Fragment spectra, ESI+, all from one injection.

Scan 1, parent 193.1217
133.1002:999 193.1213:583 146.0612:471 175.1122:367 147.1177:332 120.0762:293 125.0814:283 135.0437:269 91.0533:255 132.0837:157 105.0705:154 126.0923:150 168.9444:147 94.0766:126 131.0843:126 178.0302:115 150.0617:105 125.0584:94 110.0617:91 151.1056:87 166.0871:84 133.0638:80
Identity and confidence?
The ion is C12H17O2+. (p = 1.00). RT = 2.3 min.
Peaks: 91.0533 = C7H7+ | 105.0705 = C8H9+ | 125.0584 = C7H9O2+ | 131.0843 = C10H11+ | 133.0638 = C9H9O+ | 133.1002 = C10H13+ | 135.0437 = C8H7O2+ | 175.1122 = C12H15O+ | 193.1213 = C12H17O2+ precursor
Structure candidates for C12H18O3 [M+H-H2O]+, most likely first: Jasmonic acid, CCC=CCC1C(=O)CCC1CC(=O)O 0.30 | not listed 0.70

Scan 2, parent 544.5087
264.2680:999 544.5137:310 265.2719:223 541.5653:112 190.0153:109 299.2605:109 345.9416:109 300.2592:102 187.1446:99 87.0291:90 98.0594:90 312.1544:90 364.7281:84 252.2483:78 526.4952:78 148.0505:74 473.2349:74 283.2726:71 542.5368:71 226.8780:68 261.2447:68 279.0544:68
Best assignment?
Ion formula probably C36H66NO2+. (p = 0.82). RT = 9.4 min.
Peaks: 98.0594 = C5H8NO+ | 264.2680 = C18H34N+ | 526.4952 = C36H64NO+

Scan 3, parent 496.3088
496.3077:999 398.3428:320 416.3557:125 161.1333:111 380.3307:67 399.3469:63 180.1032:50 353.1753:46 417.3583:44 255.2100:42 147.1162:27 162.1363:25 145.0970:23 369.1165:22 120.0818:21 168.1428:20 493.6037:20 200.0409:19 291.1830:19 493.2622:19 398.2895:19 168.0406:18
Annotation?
Ion C27H46NO5S+, likely [M+H]+ of C27H45NO5S; structure open. Class: Steroids and steroid derivatives. (p = 0.92). RT = 3.8 min.
Peaks: 147.1162 = C11H15+ | 180.1032 = C7H18NO2S+ | 255.2100 = C19H27+ | 353.1753 = C19H29O4S+ | 380.3307 = C24H46NS+ | 398.2895 = C22H40NO5+ | 398.3428 = C27H44NO+ | 496.3077 = C27H46NO5S+ precursor
Structure candidates for C27H45NO5S [M+H]+, most likely first: CC1CCC2(NC1)OC1CC3C4CCC5CC(OS(=O)(=O)O)CCC5(C)C4CCC3(C)C1C2C (in silico) 0.19 | not listed 0.81

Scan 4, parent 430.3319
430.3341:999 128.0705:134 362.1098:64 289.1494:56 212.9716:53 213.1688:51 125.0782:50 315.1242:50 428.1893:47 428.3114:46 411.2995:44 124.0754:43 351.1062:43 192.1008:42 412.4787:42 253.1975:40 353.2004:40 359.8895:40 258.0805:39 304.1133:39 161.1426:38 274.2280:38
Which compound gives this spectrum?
No confident match or formula. RT = 3.7 min

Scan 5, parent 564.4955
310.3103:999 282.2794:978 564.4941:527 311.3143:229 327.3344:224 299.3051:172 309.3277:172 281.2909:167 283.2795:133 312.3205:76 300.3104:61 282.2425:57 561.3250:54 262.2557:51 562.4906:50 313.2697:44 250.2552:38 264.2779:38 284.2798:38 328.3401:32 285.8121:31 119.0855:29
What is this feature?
[M+Na]+ of Cer 33:0;O3, C33H67NO4. This ion alone may not settle the call. (p = 0.93). RT = 9.0 min.
Peaks: 282.2425 = C17H32NO2+ | 282.2794 = C18H36NO+ | 310.3103 = C20H40NO+ | 564.4941 = C33H67NNaO4+ precursor

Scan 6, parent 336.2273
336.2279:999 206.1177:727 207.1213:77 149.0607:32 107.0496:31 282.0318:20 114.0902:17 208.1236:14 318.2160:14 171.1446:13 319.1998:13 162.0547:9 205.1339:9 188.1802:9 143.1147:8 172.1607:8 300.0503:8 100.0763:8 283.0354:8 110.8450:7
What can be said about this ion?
Ion C18H30N3O3+, likely [M+H]+ of C18H29N3O3; structure open. Class: Phenols. (p = 0.98). RT = 1.6 min.
Peaks: 107.0496 = C7H7O+ | 206.1177 = C12H16NO2+ | 336.2279 = C18H30N3O3+ precursor
Structure candidates for C18H29N3O3 [M+H]+, most likely first: CC(=O)NCCCCNCCCNC(=O)CCc1ccc(O)cc1 (in silico) 0.22 | not listed 0.78

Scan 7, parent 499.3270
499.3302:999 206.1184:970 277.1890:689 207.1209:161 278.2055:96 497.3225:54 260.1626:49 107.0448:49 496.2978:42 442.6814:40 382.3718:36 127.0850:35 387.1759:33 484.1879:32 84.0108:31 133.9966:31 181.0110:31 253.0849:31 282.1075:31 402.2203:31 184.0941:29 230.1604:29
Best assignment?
Ion C28H43N4O4+, likely [M+H]+ of C28H42N4O4; structure open. Class: Phenols. (p = 0.91). RT = 2.3 min.
Peaks: 107.0448 = C2H7N2O3+ | 206.1184 = C12H16NO2+ | 260.1626 = C16H22NO2+ | 277.1890 = C16H25N2O2+ | 278.2055 = C12H28N3O4+ | 499.3302 = C28H43N4O4+ precursor
Structure candidates for C28H42N4O4 [M+H]+, most likely first: O=C(CCc1ccccc1O)NCCCNCCCCNCCCNC(=O)CCc1ccccc1O 0.41 | O=C(CCc1ccc(O)cc1)NCCCNCCCCNCCCNC(=O)CCc1ccc(O)cc1 0.27 | not listed 0.32

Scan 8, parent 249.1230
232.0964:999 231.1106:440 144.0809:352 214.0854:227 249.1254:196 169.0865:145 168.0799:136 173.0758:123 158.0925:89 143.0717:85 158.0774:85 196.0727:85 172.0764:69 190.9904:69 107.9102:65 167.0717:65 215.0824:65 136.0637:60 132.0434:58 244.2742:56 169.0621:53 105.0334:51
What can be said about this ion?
Ion C13H17N2O3+, likely [M+H]+ of C13H16N2O3; structure open. (p = 0.79). RT = 1.2 min.
Peaks: 105.0334 = C7H5O+ | 132.0434 = C8H6NO+ | 144.0809 = C10H10N+ | 168.0799 = C12H10N+ | 169.0865 = C9H13O3+ | 172.0764 = C11H10NO+ | 214.0854 = C13H12NO2+ | 215.0824 = C12H11N2O2+ | 231.1106 = C13H15N2O2+ | 232.0964 = C13H14NO3+ | 249.1254 = C13H17N2O3+ precursor

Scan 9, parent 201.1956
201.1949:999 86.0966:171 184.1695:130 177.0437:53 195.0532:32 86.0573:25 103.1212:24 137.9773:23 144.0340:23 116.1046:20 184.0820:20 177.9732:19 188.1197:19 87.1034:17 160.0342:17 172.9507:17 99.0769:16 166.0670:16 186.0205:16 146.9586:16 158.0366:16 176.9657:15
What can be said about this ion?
Ion C11H25N2O+, likely [M+H]+ of C11H24N2O; structure open. (p = 0.96). RT = 2.2 min.
Peaks: 86.0966 = C5H12N+ | 184.1695 = C11H22NO+ | 201.1949 = C11H25N2O+ precursor

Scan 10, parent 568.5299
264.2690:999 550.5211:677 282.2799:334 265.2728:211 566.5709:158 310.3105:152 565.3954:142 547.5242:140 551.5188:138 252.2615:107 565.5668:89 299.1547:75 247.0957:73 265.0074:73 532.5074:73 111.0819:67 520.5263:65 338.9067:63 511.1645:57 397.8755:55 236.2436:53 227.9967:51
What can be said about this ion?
Ion C35H70NO4+, likely [M+H]+ of C35H69NO4; structure open. (p = 0.93). RT = 9.3 min.
Peaks: 264.2690 = C18H34N+ | 282.2799 = C18H36NO+ | 310.3105 = C20H40NO+ | 532.5074 = C35H66NO2+ | 550.5211 = C35H68NO3+

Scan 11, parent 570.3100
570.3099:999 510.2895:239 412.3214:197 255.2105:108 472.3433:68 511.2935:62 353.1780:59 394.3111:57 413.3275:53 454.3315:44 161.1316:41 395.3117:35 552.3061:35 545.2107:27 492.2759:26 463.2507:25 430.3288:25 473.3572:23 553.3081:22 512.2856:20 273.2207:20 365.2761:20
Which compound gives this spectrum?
Ion C29H48NO8S+, likely [M+H]+ of C29H47NO8S; structure open. Class: Steroids and steroid derivatives. (p = 0.92). RT = 3.9 min.
Peaks: 161.1316 = C12H17+ | 255.2105 = C19H27+ | 273.2207 = C19H29O+ | 353.1780 = C19H29O4S+ | 395.3117 = C24H43O4+ | 430.3288 = C27H44NO3+ | 454.3315 = C26H48NO3S+ | 463.2507 = C26H39O5S+ | 472.3433 = C29H46NO4+ | 492.2759 = C27H42NO5S+ | 510.2895 = C27H44NO6S+ | 570.3099 = C29H48NO8S+ precursor

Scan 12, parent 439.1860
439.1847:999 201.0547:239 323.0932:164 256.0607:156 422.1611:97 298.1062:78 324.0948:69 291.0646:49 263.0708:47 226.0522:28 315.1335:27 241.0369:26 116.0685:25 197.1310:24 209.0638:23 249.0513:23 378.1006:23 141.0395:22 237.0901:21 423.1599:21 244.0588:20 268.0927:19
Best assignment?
The ion is C24H27N2O6+. (p = 0.94). RT = 2.7 min.
Peaks: 141.0395 = C3H9O6+ | 197.1310 = C15H17+ | 201.0547 = C12H9O3+ | 237.0901 = C16H13O2+ | 244.0588 = C13H10NO4+ | 249.0513 = C11H9N2O5+ | 256.0607 = C14H10NO4+ | 263.0708 = C17H11O3+ | 291.0646 = C18H11O4+ | 298.1062 = C17H16NO4+ | 315.1335 = C17H19N2O4+ | 422.1611 = C24H24NO6+ | 439.1847 = C24H27N2O6+ precursor

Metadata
Organism: Homo sapiens
Instrument: impact
Material: feces
Method: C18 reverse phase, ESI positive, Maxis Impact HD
Extract: ethanol-water (9:1)
Time: day 18
Clinical group: healthy
Project: Malawi Legume Study
